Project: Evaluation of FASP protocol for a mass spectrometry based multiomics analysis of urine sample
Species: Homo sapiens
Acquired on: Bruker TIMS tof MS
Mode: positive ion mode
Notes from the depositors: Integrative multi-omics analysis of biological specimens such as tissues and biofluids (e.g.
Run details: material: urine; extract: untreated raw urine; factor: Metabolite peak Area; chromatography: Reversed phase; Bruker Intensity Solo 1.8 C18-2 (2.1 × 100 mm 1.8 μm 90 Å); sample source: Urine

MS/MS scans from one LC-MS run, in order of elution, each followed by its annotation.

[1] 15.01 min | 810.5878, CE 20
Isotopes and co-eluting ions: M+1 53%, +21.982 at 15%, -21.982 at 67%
[124.999,2]|[146.979,7]|[166.063,2]|[184.071,100] "C5H15NO4P+"|[626.576,4]|[808.572,7]|[810.590,7] "C46H85NO8P+ precursor"
-> Ion C46H85NO8P+, likely [M+H]+ of C46H84NO8P; structure open. Class: Glycerophospholipids.

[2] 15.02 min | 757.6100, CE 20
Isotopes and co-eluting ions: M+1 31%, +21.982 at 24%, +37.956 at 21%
[124.998,5]|[184.071,100] "C5H15NO4P+"|[185.076,3]|[757.611,6] "C43H86N2O6P+ precursor"
-> Ion C43H86N2O6P+, likely [M+H]+ of C43H85N2O6P; structure open. Class: Sphingolipids.

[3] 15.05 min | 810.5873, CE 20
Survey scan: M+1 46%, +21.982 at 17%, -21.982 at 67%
[124.998,4] "C2H6O4P+"|[146.980,4]|[184.071,100] "C5H15NO4P+"|[185.073,4]|[625.506,2]|[626.574,2]|[808.571,8]|[810.589,10] "C46H85NO8P+ precursor"
-> Ion C46H85NO8P+, likely [M+H]+ of C46H84NO8P; structure open. Class: Glycerophospholipids.

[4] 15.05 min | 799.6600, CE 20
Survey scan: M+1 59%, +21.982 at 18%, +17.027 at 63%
[152.001,5]|[182.932,6]|[184.071,100] "C5H15NO4P+"|[185.071,7]|[195.003,7]|[206.924,7]|[293.229,4]|[357.146,8]|[489.253,4]|[598.587,5] "C41H76NO+"|[617.493,4]|[626.578,8]|[662.848,5]|[685.546,5] "C40H78O6P+ (loss of C6H14N2)"|[687.551,5]|[725.544,5]|[748.530,5]|[774.565,4]|[781.648,4] "C46H90N2O5P+ (loss of H2O)"|[794.588,4]|[797.672,7]|[799.663,14] "C46H92N2O6P+ precursor"
-> Level 3: SM 41:2;O2 | C46H91N2O6P | [M+H]+. Sum composition; the individual chains are not resolved.

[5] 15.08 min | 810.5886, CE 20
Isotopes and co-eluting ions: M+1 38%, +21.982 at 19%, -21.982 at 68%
[124.997,5]|[146.979,2]|[184.071,100] "C5H15NO4P+"|[185.076,4]|[625.509,2]|[626.575,3]|[808.573,5]|[810.589,7] "C46H85NO8P+ precursor"
-> Ion C46H85NO8P+, likely [M+H]+ of C46H84NO8P; structure open. Class: Glycerophospholipids.

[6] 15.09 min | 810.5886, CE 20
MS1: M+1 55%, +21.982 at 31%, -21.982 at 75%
[86.097,3]|[124.998,3]|[146.981,3]|[184.071,100] "C5H15NO4P+"|[185.076,3]|[626.578,4]|[627.523,2]|[627.583,2]|[808.573,6]|[810.591,7] "C46H85NO8P+ precursor"
-> Ion C46H85NO8P+, likely [M+H]+ of C46H84NO8P; structure open. Class: Glycerophospholipids.

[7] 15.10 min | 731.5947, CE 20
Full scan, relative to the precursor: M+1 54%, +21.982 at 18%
[86.095,4]|[124.997,9]|[152.968,3]|[184.071,100] "C5H15NO4P+"|[185.073,3]|[264.266,3]|[729.580,8]|[731.594,11] "C41H84N2O6P+ precursor"
-> The ion is C41H84N2O6P+.

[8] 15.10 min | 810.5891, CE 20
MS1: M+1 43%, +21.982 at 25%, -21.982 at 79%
[124.997,3]|[146.979,3]|[184.071,100] "C5H15NO4P+"|[604.532,3]|[625.505,3]|[627.523,2]|[808.568,12]|[810.588,13] "C46H85NO8P+ precursor"
-> Ion C46H85NO8P+, likely [M+H]+ of C46H84NO8P; structure open. Class: Glycerophospholipids.

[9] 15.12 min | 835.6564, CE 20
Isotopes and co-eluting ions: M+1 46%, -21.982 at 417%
[57.069,29] "C4H9+"|[146.980,31]|[157.101,18] "C12H13+"|[184.072,100]|[185.072,19]|[357.155,13]|[441.222,15]|[605.543,14]|[629.360,16]|[650.578,17]|[651.515,12]|[652.529,15]|[652.591,60]|[654.609,17]|[655.628,12]|[747.476,13]|[761.469,15]|[776.574,18]|[777.585,16] "C43H83N2NaO6P+ (loss of C4H10)"|[806.672,15]|[833.632,27]|[835.654,90] "C47H93N2NaO6P+ precursor"
-> The ion is C47H93N2NaO6P+. Class: Sphingolipids. Another ion of the same compound would help confirm this.

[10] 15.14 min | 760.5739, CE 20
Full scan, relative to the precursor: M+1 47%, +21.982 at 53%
[184.071,100] "C5H15NO4P+"|[185.074,4]|[758.555,7]|[760.571,16]
-> Ion C42H83NO8P+, likely [M+H]+ of C42H82NO8P; structure open. Class: Glycerophospholipids.

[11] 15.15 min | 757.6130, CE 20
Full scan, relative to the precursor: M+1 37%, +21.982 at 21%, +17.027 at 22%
[124.998,5]|[184.071,100] "C5H15NO4P+"|[185.077,3]|[757.610,4] "C43H86N2O6P+ precursor"
-> Level 3: SM 38:2;O2 | C43H85N2O6P | [M+H]+.

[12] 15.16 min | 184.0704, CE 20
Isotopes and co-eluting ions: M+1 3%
[93.072,32]|[118.869,32]|[149.954,32]|[166.062,100] "C5H13NO3P+ (loss of H2O)"|[177.019,32]
-> The ion is C5H15NO4P+. May be an in-source fragment.

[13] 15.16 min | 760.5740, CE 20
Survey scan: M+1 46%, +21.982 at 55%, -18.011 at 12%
[124.997,7]|[184.070,100] "C5H15NO4P+"|[185.072,4]|[758.556,10]|[760.574,27] "C42H83NO8P+ precursor"
-> Ion C42H83NO8P+, likely [M+H]+ of C42H82NO8P; structure open. Class: Glycerophospholipids.

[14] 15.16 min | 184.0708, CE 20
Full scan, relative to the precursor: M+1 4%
[53.039,73] "C4H5+ (loss of CH10NO4P)"|[55.017,100] "C3H3O+ (loss of C2H12NO3P)"|[68.060,17]|[77.959,17]|[89.944,17]|[94.918,17]|[134.898,17]|[148.070,17]
-> The ion is C5H15NO4P+. May be an in-source fragment.

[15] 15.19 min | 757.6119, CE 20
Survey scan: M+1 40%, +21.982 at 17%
[124.997,4] "C4HN2O3+"|[184.070,100] "C5H15NO4P+"|[185.073,2]|[757.609,4] "C43H86N2O6P+ precursor"
-> Ion C43H86N2O6P+, likely [M+H]+ of C43H85N2O6P; structure open. Class: Sphingolipids.

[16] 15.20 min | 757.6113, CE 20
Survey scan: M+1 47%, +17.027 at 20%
[104.105,2]|[124.998,6]|[146.980,3]|[184.071,100] "C5H15NO4P+"|[185.073,6]|[757.609,6]
-> Ion C43H86N2O6P+, likely [M+H]+ of C43H85N2O6P; structure open. Class: Sphingolipids.

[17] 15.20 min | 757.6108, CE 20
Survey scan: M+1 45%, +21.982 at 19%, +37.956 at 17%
[60.080,3]|[86.094,2]|[124.997,3]|[184.071,100] "C5H15NO4P+"|[757.610,5] "C43H86N2O6P+ precursor"
-> Ion C43H86N2O6P+, likely [M+H]+ of C43H85N2O6P; structure open. Class: Sphingolipids.

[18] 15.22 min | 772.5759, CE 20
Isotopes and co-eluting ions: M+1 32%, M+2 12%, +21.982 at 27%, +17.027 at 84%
[57.068,3]|[102.066,8]|[184.071,100] "C5H15NO4P+"|[185.076,4]|[185.136,2]|[187.968,3]|[194.999,4]|[223.958,2]|[264.264,3]|[366.133,7]|[471.756,8]|[531.525,4]|[542.479,7] "C32H64NO5+"|[567.860,7]|[614.609,3]|[679.223,3]|[751.575,2]|[760.585,3]|[767.471,3]|[770.553,5]|[770.590,3]|[772.571,27]
-> Tentative composition C43H83NO8P+. Class: Glycerophospholipids.

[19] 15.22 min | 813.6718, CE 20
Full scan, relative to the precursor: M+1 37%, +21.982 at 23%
[124.997,3]|[184.070,100] "C5H15NO4P+"|[185.073,4]|[811.587,2]|[811.654,5]|[813.672,13] "C47H94N2O6P+ precursor"
-> Lipid SM 42:2;O2 (C47H93N2O6P, [M+H]+); chains and positions are not fixed.

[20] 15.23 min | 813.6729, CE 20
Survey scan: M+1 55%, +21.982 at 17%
[124.998,3]|[184.071,100] "C5H15NO4P+"|[185.074,6]|[811.592,3]|[811.654,5]|[813.674,20] "C47H94N2O6P+ precursor"
-> Lipid SM 42:2;O2 (C47H93N2O6P, [M+H]+); chains and positions are not fixed.

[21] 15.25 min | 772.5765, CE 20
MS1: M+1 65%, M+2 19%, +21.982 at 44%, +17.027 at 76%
[85.099,4] "C6H13+"|[98.982,4] "H4O4P+"|[133.100,4]|[168.089,3]|[184.071,100] "C5H15NO4P+"|[185.070,3]|[186.072,4]|[239.989,3]|[244.004,5]|[257.225,4]|[257.997,3]|[464.381,3]|[578.517,6]|[666.485,3]|[672.456,3]|[725.551,6] "C42H78O7P+ (loss of CH5NO)"|[738.801,2]|[753.584,6]|[770.486,6]|[770.593,11]|[772.577,27] "C43H83NO8P+ precursor"
-> The ion is C43H83NO8P+. Class: Glycerophospholipids.

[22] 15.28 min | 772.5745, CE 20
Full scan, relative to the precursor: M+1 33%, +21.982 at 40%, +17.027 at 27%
[124.995,3]|[133.100,5] "C10H13+"|[184.071,100] "C5H15NO4P+"|[184.169,4] "C11H22NO+"|[186.076,3]|[301.213,3]|[464.382,7] "C25H55NO4P+"|[583.499,2]|[588.522,4]|[711.554,3]|[725.541,2]|[754.579,3]|[763.578,4]|[770.577,4]|[772.573,21] "C43H83NO8P+ precursor"
-> Tentative composition C43H83NO8P+.

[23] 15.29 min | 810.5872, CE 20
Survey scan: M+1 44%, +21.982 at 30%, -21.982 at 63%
[124.999,3]|[146.979,2]|[184.071,100] "C5H15NO4P+"|[185.073,4]|[603.527,2]|[808.570,6]|[810.589,9] "C46H85NO8P+ precursor"
-> Ion C46H85NO8P+, likely [M+H]+ of C46H84NO8P; structure open. Class: Glycerophospholipids.

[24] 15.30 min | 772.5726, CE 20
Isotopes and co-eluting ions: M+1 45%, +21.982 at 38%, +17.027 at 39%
[57.070,3]|[69.069,4] "C5H9+"|[86.093,5]|[123.115,4]|[184.070,100]|[185.074,8]|[262.250,4] "C18H32N+"|[327.280,3]|[339.283,3]|[369.352,3]|[370.347,2]|[399.846,4]|[491.310,4]|[496.336,2]|[531.527,2]|[567.292,3]|[704.564,4]|[720.348,3]|[764.534,4]|[770.551,3]|[770.592,5]|[772.571,19]
-> The ion is C43H83NO8P+. Class: Glycerophospholipids.

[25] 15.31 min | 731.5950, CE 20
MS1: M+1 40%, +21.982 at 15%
[86.096,3]|[124.998,5]|[184.071,100] "C5H15NO4P+"|[185.074,5]|[729.582,7]|[731.597,17] "C41H84N2O6P+ precursor"
-> The ion is C41H84N2O6P+. Class: Sphingolipids.
